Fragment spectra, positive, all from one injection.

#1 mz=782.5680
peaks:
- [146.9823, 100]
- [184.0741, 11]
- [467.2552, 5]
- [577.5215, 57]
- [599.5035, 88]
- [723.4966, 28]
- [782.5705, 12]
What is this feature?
[M+Na]+ of PC 34:1, C42H82NO8P. Retention time: 20.3 min.
Assigned peaks: 146.9823 C2H5NaO4P+; 467.2552 C23H41NaO6P+; 577.5215 C37H69O4+; 723.4966 C39H73NaO8P+ (loss of C3H9N); 782.5705 C42H82NNaO8P+ precursor

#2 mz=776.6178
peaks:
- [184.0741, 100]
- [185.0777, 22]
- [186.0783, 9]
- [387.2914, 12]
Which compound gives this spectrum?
PC 35:0, C43H86NO8P, [M+H]+; phosphatidylcholine by its class-specific fragments. Retention time: 20.8 min.
Assigned peaks: 184.0741 C5H15NO4P+; 387.2914 C25H39O3+

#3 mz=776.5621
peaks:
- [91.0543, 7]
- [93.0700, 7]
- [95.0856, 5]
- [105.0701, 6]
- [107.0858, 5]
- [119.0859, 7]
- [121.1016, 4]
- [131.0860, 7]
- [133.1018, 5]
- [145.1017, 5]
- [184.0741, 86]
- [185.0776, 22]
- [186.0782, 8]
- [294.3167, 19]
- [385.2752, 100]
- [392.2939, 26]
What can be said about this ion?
Ion formula C45H79NO7P+; adduct and structure open. Class: Glycerophospholipids. Retention time: 21.0 min.
Assigned peaks: 91.0543 C7H7+; 93.0700 C7H9+; 95.0856 C7H11+; 105.0701 C8H9+; 107.0858 C8H11+; 119.0859 C9H11+; 121.1016 C9H13+; 131.0860 C10H11+; 133.1018 C10H13+; 145.1017 C11H13+; 184.0741 C5H15NO4P+; 294.3167 C20H40N+; 385.2752 C25H37O3+; 392.2939 C20H43NO4P+

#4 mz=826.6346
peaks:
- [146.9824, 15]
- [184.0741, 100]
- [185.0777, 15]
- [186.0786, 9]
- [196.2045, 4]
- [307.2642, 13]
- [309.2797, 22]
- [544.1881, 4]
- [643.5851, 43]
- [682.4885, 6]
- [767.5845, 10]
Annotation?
C47H89NO8P+; most likely C47H88NO8P as [M+H]+. No structure assigned. Class: Glycerophospholipids. Retention time: 21.0 min.
Assigned peaks: 184.0741 C5H15NO4P+; 307.2642 C20H35O2+; 309.2797 C20H37O2+; 643.5851 C46H75O+ (loss of CH14NO7P)

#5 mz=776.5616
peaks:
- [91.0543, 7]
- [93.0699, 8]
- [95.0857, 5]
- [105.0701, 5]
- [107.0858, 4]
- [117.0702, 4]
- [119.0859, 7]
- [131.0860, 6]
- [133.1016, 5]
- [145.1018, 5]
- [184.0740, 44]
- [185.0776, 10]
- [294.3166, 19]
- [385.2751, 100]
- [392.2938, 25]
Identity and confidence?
Ion formula C45H79NO7P+; adduct and structure open. Class: Glycerophospholipids. Retention time: 21.2 min.
Assigned peaks: 91.0543 C7H7+; 93.0699 C7H9+; 95.0857 C7H11+; 105.0701 C8H9+; 107.0858 C8H11+; 117.0702 C9H9+; 119.0859 C9H11+; 131.0860 C10H11+; 133.1016 C10H13+; 145.1018 C11H13+; 184.0740 C5H15NO4P+; 294.3166 C20H40N+; 385.2751 C25H37O3+; 392.2938 C20H43NO4P+

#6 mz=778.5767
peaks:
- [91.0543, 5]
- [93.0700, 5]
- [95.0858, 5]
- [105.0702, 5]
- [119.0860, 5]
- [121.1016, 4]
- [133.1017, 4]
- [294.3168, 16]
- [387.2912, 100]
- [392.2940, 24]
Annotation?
Ion formula C45H81NO7P+; adduct and structure open. Class: Glycerophospholipids. Retention time: 22.2 min.
Assigned peaks: 91.0543 C7H7+; 93.0700 C7H9+; 95.0858 C7H11+; 105.0702 C8H9+; 119.0860 C9H11+; 121.1016 C9H13+; 133.1017 C10H13+; 294.3168 C20H40N+; 387.2912 C25H39O3+; 392.2940 C20H43NO4P+

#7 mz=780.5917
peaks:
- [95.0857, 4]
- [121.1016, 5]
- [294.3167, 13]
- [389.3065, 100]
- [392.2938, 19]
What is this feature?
Ion formula C45H83NO7P+; adduct and structure open. Class: Glycerophospholipids. Retention time: 22.5 min.
Assigned peaks: 95.0857 C7H11+; 121.1016 C9H13+; 294.3167 C20H40N+; 389.3065 C25H41O3+; 392.2938 C20H43NO4P+

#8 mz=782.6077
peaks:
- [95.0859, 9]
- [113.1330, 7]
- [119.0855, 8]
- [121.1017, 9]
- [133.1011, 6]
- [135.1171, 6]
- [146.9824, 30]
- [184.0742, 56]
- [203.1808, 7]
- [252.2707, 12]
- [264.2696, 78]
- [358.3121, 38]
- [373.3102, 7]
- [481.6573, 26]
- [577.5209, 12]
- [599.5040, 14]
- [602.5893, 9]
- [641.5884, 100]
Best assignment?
Ion formula C45H85NO7P+; adduct and structure open. Class: Glycerophospholipids. Retention time: 22.9 min.
Assigned peaks: 95.0859 C7H11+; 113.1330 C8H17+; 119.0855 C9H11+; 121.1017 C9H13+; 133.1011 C10H13+; 135.1171 C10H15+; 184.0742 C5H15NO4P+; 203.1808 C15H23+; 264.2696 C18H34N+; 358.3121 C24H40NO+; 373.3102 C25H41O2+; 577.5209 C37H69O4+; 599.5040 C39H67O4+ (loss of C6H18NO3P); 602.5893 C40H76NO2+ (loss of C5H9O5P); 641.5884 C43H77O3+ (loss of C2H8NO4P)

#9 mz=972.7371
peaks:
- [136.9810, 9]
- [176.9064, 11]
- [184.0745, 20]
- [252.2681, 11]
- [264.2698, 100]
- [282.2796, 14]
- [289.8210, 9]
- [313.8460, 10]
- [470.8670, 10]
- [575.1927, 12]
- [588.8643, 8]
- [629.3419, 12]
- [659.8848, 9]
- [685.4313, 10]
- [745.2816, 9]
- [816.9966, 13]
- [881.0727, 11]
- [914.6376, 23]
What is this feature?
[M+H]+ of Hex2Cer 42:2;O2, C54H101NO13. Retention time: 22.9 min.
Assigned peaks: 184.0745 C9H12O4+•; 264.2698 C18H34N+; 282.2796 C18H36NO+

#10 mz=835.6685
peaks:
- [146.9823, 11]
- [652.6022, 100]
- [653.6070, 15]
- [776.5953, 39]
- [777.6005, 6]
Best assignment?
[M+Na]+ of SM 42:2;O2, C47H93N2O6P. Retention time: 23.0 min.
Assigned peaks: 146.9823 C2H5NaO4P+; 652.6022 C42H79NNaO2+ (loss of C5H14NO4P); 776.5953 C44H84NNaO6P+ (loss of C3H9N)

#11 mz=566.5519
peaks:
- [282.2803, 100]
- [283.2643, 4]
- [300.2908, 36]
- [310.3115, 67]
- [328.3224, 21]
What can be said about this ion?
C36H72NO3+; most likely C36H71NO3 as [M+H]+. No structure assigned. Class: Fatty Acyls. Retention time: 23.3 min.
Assigned peaks: 282.2803 C18H36NO+; 283.2643 C18H35O2+; 300.2908 C18H38NO2+; 310.3115 C20H40NO+; 328.3224 C20H42NO2+
Ranked candidates for C36H71NO3 [M+H]+: 6% N-hexadecanoyl-N-(2-hydroxyethyl)octadecanamide, CCCCCCCCCCCCCCCCCC(=O)N(CCO)C(=O)CCCCCCCCCCCCCCC; 3% CCCCCCCCCCCCCCCCCC(=O)NCCOC(=O)CCCCCCCCCCCCCCC (in silico); 3% CCCCCCCCCCCCCCCCCC(=O)OCCNC(=O)CCCCCCCCCCCCCCC (in silico); 88% other

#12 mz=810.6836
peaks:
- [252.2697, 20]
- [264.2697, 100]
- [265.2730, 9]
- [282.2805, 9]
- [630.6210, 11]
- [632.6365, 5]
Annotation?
Level 3: HexCer 18:1;O2/24:1 | C48H91NO8 | [M+H]+. Retention time: 24.0 min.
Assigned peaks: 252.2697 C17H34N+; 264.2697 C18H34N+; 282.2805 C18H36NO+; 630.6210 C42H80NO2+ (loss of C6H12O6); 632.6365 C42H82NO2+ (loss of C6H10O6)

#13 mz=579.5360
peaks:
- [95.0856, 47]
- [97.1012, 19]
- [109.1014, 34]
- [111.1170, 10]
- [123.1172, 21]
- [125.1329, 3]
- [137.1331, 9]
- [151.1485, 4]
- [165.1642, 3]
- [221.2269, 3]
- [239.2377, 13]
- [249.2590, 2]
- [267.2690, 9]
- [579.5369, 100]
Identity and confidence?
Ion formula C37H71O4+; adduct and structure open. Class: Glycerolipids. Retention time: 24.1 min.
Assigned peaks: 95.0856 C7H11+; 97.1012 C7H13+; 109.1014 C8H13+; 111.1170 C8H15+; 123.1172 C9H15+; 125.1329 C9H17+; 137.1331 C10H17+; 151.1485 C11H19+; 165.1642 C12H21+; 221.2269 C16H29+; 239.2377 C16H31O+; 249.2590 C18H33+; 267.2690 C18H35O+; 579.5369 C37H71O4+ precursor

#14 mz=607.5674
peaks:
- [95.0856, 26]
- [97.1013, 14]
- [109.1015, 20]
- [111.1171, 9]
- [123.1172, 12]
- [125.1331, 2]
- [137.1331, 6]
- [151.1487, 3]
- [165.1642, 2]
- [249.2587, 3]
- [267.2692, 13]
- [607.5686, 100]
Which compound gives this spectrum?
Ion formula C39H75O4+; adduct and structure open. Class: Glycerolipids. Retention time: 25.0 min.
Assigned peaks: 95.0856 C7H11+; 97.1013 C7H13+; 109.1015 C8H13+; 111.1171 C8H15+; 123.1172 C9H15+; 125.1331 C9H17+; 137.1331 C10H17+; 151.1487 C11H19+; 165.1642 C12H21+; 249.2587 C18H33+; 267.2692 C18H35O+; 607.5686 C39H75O4+ precursor

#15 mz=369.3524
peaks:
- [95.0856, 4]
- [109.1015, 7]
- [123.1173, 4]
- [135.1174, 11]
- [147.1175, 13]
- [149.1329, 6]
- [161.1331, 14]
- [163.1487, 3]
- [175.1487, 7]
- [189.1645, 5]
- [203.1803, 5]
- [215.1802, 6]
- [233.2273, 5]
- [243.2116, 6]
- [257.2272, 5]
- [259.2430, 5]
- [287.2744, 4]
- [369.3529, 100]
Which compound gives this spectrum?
Ion formula C27H45+; adduct and structure open. Class: Steroids and steroid derivatives. Retention time: 27.4 min.
Assigned peaks: 95.0856 C7H11+; 109.1015 C8H13+; 123.1173 C9H15+; 135.1174 C10H15+; 147.1175 C11H15+; 149.1329 C11H17+; 161.1331 C12H17+; 163.1487 C12H19+; 175.1487 C13H19+ (loss of C14H26); 189.1645 C14H21+ (loss of C13H24); 203.1803 C15H23+ (loss of C12H22); 215.1802 C16H23+ (loss of C11H22); 233.2273 C17H29+ (loss of C10H16); 243.2116 C18H27+ (loss of C9H18); 257.2272 C19H29+ (loss of C8H16); 259.2430 C19H31+ (loss of C8H14); 287.2744 C21H35+ (loss of C6H10); 369.3529 C27H45+ precursor

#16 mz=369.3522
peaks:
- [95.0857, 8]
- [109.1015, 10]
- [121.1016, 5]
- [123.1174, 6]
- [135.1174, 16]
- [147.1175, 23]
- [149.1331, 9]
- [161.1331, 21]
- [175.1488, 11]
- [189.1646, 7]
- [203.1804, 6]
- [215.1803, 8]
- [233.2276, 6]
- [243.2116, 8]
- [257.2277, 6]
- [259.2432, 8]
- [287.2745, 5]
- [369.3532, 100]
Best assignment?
Ion formula C27H45+; adduct and structure open. Class: Steroids and steroid derivatives. Retention time: 27.6 min.
Assigned peaks: 95.0857 C7H11+; 109.1015 C8H13+; 121.1016 C9H13+; 123.1174 C9H15+; 135.1174 C10H15+; 147.1175 C11H15+; 149.1331 C11H17+; 161.1331 C12H17+; 175.1488 C13H19+ (loss of C14H26); 189.1646 C14H21+ (loss of C13H24); 203.1804 C15H23+ (loss of C12H22); 215.1803 C16H23+ (loss of C11H22); 233.2276 C17H29+ (loss of C10H16); 243.2116 C18H27+ (loss of C9H18); 257.2277 C19H29+ (loss of C8H16); 259.2432 C19H31+ (loss of C8H14); 287.2745 C21H35+ (loss of C6H10); 369.3532 C27H45+ precursor

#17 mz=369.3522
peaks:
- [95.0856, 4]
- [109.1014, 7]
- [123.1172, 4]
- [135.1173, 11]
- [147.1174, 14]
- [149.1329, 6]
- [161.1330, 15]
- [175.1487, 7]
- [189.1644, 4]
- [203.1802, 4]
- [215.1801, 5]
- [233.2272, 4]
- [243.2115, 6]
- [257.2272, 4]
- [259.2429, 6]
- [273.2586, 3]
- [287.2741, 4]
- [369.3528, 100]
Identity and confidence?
Ion formula C27H45+; adduct and structure open. Class: Steroids and steroid derivatives. Retention time: 27.9 min.
Assigned peaks: 95.0856 C7H11+; 109.1014 C8H13+; 123.1172 C9H15+; 135.1173 C10H15+; 147.1174 C11H15+; 149.1329 C11H17+; 161.1330 C12H17+; 175.1487 C13H19+ (loss of C14H26); 189.1644 C14H21+ (loss of C13H24); 203.1802 C15H23+ (loss of C12H22); 215.1801 C16H23+ (loss of C11H22); 233.2272 C17H29+ (loss of C10H16); 243.2115 C18H27+ (loss of C9H18); 257.2272 C19H29+ (loss of C8H16); 259.2429 C19H31+ (loss of C8H14); 273.2586 C20H33+ (loss of C7H12); 287.2741 C21H35+ (loss of C6H10); 369.3528 C27H45+ precursor

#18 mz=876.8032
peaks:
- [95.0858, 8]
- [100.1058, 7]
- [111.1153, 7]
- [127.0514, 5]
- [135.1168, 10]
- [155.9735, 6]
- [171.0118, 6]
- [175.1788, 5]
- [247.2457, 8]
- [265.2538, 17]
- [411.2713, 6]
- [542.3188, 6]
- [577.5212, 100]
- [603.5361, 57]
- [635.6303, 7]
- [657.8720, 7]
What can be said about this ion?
Level 3: TG 52:2 | C55H102O6 | [M+NH4]+. Retention time: 28.0 min.
Assigned peaks: 95.0858 C7H11+; 135.1168 C10H15+; 265.2538 C18H33O+; 577.5212 C37H69O4+; 603.5361 C39H71O4+

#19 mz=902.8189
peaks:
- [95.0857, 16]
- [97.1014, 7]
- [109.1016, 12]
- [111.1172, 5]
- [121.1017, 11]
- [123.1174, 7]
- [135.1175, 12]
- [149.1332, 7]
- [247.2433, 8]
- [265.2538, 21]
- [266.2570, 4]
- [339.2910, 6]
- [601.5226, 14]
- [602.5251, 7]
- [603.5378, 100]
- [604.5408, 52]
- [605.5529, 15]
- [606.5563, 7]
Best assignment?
[M+NH4]+ of TG 54:3, C57H104O6 (rule-based lipid annotation). Retention time: 28.0 min.
Assigned peaks: 95.0857 C7H11+; 97.1014 C7H13+; 109.1016 C8H13+; 111.1172 C8H15+; 121.1017 C9H13+; 123.1174 C9H15+; 135.1175 C10H15+; 149.1332 C11H17+; 247.2433 C18H31+; 265.2538 C18H33O+; 339.2910 C21H39O3+; 601.5226 C39H69O4+; 603.5378 C39H71O4+; 605.5529 C39H73O4+

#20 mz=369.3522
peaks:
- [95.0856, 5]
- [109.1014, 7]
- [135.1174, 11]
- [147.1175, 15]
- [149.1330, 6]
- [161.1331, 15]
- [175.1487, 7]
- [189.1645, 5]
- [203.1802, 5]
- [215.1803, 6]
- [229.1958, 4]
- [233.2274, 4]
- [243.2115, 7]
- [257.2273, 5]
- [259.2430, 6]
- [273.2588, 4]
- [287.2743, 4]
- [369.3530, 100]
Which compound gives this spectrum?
Ion formula C27H45+; adduct and structure open. Class: Steroids and steroid derivatives. Retention time: 28.0 min.
Assigned peaks: 95.0856 C7H11+; 109.1014 C8H13+; 135.1174 C10H15+; 147.1175 C11H15+; 149.1330 C11H17+; 161.1331 C12H17+; 175.1487 C13H19+ (loss of C14H26); 189.1645 C14H21+ (loss of C13H24); 203.1802 C15H23+ (loss of C12H22); 215.1803 C16H23+ (loss of C11H22); 229.1958 C17H25+ (loss of C10H20); 233.2274 C17H29+ (loss of C10H16); 243.2115 C18H27+ (loss of C9H18); 257.2273 C19H29+ (loss of C8H16); 259.2430 C19H31+ (loss of C8H14); 273.2588 C20H33+ (loss of C7H12); 287.2743 C21H35+ (loss of C6H10); 369.3530 C27H45+ precursor

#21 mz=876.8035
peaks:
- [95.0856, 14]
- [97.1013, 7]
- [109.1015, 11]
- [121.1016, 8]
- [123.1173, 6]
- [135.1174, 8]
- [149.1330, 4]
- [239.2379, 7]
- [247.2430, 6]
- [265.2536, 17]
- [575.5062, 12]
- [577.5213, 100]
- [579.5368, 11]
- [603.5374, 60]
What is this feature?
[M+NH4]+ of TG 52:2, C55H102O6 (rule-based lipid annotation). Sum composition; the individual chains are not resolved. Retention time: 28.1 min.
Assigned peaks: 95.0856 C7H11+; 97.1013 C7H13+; 109.1015 C8H13+; 121.1016 C9H13+; 123.1173 C9H15+; 135.1174 C10H15+; 149.1330 C11H17+; 239.2379 C16H31O+; 247.2430 C18H31+; 265.2536 C18H33O+; 575.5062 C37H67O4+; 577.5213 C37H69O4+; 579.5368 C37H71O4+; 603.5374 C39H71O4+

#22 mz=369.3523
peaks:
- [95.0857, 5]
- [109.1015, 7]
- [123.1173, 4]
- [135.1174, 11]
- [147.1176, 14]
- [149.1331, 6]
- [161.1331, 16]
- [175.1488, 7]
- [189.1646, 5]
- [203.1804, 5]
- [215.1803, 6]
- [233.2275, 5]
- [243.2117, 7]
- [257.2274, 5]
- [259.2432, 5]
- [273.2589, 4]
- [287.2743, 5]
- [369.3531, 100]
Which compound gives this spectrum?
Ion formula C27H45+; adduct and structure open. Class: Steroids and steroid derivatives. Retention time: 28.2 min.
Assigned peaks: 95.0857 C7H11+; 109.1015 C8H13+; 123.1173 C9H15+; 135.1174 C10H15+; 147.1176 C11H15+; 149.1331 C11H17+; 161.1331 C12H17+; 175.1488 C13H19+ (loss of C14H26); 189.1646 C14H21+ (loss of C13H24); 203.1804 C15H23+ (loss of C12H22); 215.1803 C16H23+ (loss of C11H22); 233.2275 C17H29+ (loss of C10H16); 243.2117 C18H27+ (loss of C9H18); 257.2274 C19H29+ (loss of C8H16); 259.2432 C19H31+ (loss of C8H14); 273.2589 C20H33+ (loss of C7H12); 287.2743 C21H35+ (loss of C6H10); 369.3531 C27H45+ precursor

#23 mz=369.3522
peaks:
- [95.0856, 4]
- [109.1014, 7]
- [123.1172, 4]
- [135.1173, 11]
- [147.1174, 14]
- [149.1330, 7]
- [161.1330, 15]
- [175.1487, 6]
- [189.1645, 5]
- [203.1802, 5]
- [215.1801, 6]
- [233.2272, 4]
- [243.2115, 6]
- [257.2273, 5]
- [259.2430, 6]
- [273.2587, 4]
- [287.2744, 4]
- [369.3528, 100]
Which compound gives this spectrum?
Ion formula C27H45+; adduct and structure open. Class: Steroids and steroid derivatives. Retention time: 28.3 min.
Assigned peaks: 95.0856 C7H11+; 109.1014 C8H13+; 123.1172 C9H15+; 135.1173 C10H15+; 147.1174 C11H15+; 149.1330 C11H17+; 161.1330 C12H17+; 175.1487 C13H19+ (loss of C14H26); 189.1645 C14H21+ (loss of C13H24); 203.1802 C15H23+ (loss of C12H22); 215.1801 C16H23+ (loss of C11H22); 233.2272 C17H29+ (loss of C10H16); 243.2115 C18H27+ (loss of C9H18); 257.2273 C19H29+ (loss of C8H16); 259.2430 C19H31+ (loss of C8H14); 273.2587 C20H33+ (loss of C7H12); 287.2744 C21H35+ (loss of C6H10); 369.3528 C27H45+ precursor

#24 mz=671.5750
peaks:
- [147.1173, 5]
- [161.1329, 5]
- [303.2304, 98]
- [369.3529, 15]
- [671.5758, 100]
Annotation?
C45H76O2, [M+Na]+: CE 18:2 or an isomer (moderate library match). Double-bond position and branching are not determined. (cholesteryl ester). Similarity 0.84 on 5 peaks. Retention time: 28.4 min.
Assigned peaks: 161.1329 C12H17+; 303.2304 C18H32NaO2+; 369.3529 C27H45+; 671.5758 C45H76NaO2+ precursor

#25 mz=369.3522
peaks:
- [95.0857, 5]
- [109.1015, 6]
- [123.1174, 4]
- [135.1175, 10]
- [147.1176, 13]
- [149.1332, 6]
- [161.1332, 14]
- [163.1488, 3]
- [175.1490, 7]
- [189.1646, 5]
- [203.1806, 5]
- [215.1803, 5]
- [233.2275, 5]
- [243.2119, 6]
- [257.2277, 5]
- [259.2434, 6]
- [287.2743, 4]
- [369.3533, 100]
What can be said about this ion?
Ion formula C27H45+; adduct and structure open. Class: Steroids and steroid derivatives. Retention time: 28.5 min.
Assigned peaks: 95.0857 C7H11+; 109.1015 C8H13+; 123.1174 C9H15+; 135.1175 C10H15+; 147.1176 C11H15+; 149.1332 C11H17+; 161.1332 C12H17+; 163.1488 C12H19+; 175.1490 C13H19+ (loss of C14H26); 189.1646 C14H21+ (loss of C13H24); 203.1806 C15H23+ (loss of C12H22); 215.1803 C16H23+ (loss of C11H22); 233.2275 C17H29+ (loss of C10H16); 243.2119 C18H27+ (loss of C9H18); 257.2277 C19H29+ (loss of C8H16); 259.2434 C19H31+ (loss of C8H14); 287.2743 C21H35+ (loss of C6H10); 369.3533 C27H45+ precursor

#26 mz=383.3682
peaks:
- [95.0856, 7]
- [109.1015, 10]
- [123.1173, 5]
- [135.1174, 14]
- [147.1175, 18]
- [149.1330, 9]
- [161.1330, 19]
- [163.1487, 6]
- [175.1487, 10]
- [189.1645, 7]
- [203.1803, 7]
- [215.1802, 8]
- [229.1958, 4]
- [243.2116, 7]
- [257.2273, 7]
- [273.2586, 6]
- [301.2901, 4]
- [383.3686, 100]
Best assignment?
Ion formula C28H47+; adduct and structure open. Class: Steroids and steroid derivatives. Retention time: 28.6 min.
Assigned peaks: 95.0856 C7H11+; 109.1015 C8H13+; 123.1173 C9H15+; 135.1174 C10H15+; 147.1175 C11H15+; 149.1330 C11H17+; 161.1330 C12H17+; 163.1487 C12H19+; 175.1487 C13H19+; 189.1645 C14H21+ (loss of C14H26); 203.1803 C15H23+ (loss of C13H24); 215.1802 C16H23+ (loss of C12H24); 229.1958 C17H25+ (loss of C11H22); 243.2116 C18H27+ (loss of C10H20); 257.2273 C19H29+ (loss of C9H18); 273.2586 C20H33+ (loss of C8H14); 301.2901 C22H37+ (loss of C6H10); 383.3686 C28H47+ precursor

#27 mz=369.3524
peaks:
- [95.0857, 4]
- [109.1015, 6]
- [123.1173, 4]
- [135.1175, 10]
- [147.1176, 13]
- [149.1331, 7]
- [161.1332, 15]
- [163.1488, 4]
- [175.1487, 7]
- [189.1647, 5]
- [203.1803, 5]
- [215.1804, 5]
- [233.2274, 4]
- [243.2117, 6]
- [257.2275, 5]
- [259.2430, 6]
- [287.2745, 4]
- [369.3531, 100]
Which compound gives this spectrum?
Ion formula C27H45+; adduct and structure open. Class: Steroids and steroid derivatives. Retention time: 28.7 min.
Assigned peaks: 95.0857 C7H11+; 109.1015 C8H13+; 123.1173 C9H15+; 135.1175 C10H15+; 147.1176 C11H15+; 149.1331 C11H17+; 161.1332 C12H17+; 163.1488 C12H19+; 175.1487 C13H19+ (loss of C14H26); 189.1647 C14H21+ (loss of C13H24); 203.1803 C15H23+ (loss of C12H22); 215.1804 C16H23+ (loss of C11H22); 233.2274 C17H29+ (loss of C10H16); 243.2117 C18H27+ (loss of C9H18); 257.2275 C19H29+ (loss of C8H16); 259.2430 C19H31+ (loss of C8H14); 287.2745 C21H35+ (loss of C6H10); 369.3531 C27H45+ precursor

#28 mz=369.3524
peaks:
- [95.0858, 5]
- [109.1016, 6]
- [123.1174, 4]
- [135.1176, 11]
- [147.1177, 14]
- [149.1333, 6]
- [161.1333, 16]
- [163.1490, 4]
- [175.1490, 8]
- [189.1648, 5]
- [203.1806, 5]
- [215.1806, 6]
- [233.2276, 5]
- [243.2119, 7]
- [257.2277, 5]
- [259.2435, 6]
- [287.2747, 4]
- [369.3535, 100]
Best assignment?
Ion formula C27H45+; adduct and structure open. Class: Steroids and steroid derivatives. Retention time: 28.8 min.
Assigned peaks: 95.0858 C7H11+; 109.1016 C8H13+; 123.1174 C9H15+; 135.1176 C10H15+; 147.1177 C11H15+; 149.1333 C11H17+; 161.1333 C12H17+; 163.1490 C12H19+; 175.1490 C13H19+ (loss of C14H26); 189.1648 C14H21+ (loss of C13H24); 203.1806 C15H23+ (loss of C12H22); 215.1806 C16H23+ (loss of C11H22); 233.2276 C17H29+ (loss of C10H16); 243.2119 C18H27+ (loss of C9H18); 257.2277 C19H29+ (loss of C8H16); 259.2435 C19H31+ (loss of C8H14); 287.2747 C21H35+ (loss of C6H10); 369.3535 C27H45+ precursor

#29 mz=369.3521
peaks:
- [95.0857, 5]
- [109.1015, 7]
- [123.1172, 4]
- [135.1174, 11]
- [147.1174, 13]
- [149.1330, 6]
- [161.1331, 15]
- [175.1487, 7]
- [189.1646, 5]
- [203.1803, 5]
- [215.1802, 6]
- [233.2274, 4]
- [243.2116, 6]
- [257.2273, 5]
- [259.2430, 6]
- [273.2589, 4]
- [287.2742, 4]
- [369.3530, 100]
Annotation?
Ion formula C27H45+; adduct and structure open. Class: Steroids and steroid derivatives. Retention time: 29.0 min.
Assigned peaks: 95.0857 C7H11+; 109.1015 C8H13+; 123.1172 C9H15+; 135.1174 C10H15+; 147.1174 C11H15+; 149.1330 C11H17+; 161.1331 C12H17+; 175.1487 C13H19+ (loss of C14H26); 189.1646 C14H21+ (loss of C13H24); 203.1803 C15H23+ (loss of C12H22); 215.1802 C16H23+ (loss of C11H22); 233.2274 C17H29+ (loss of C10H16); 243.2116 C18H27+ (loss of C9H18); 257.2273 C19H29+ (loss of C8H16); 259.2430 C19H31+ (loss of C8H14); 273.2589 C20H33+ (loss of C7H12); 287.2742 C21H35+ (loss of C6H10); 369.3530 C27H45+ precursor

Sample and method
Instrument: LTQ Velos ETD
This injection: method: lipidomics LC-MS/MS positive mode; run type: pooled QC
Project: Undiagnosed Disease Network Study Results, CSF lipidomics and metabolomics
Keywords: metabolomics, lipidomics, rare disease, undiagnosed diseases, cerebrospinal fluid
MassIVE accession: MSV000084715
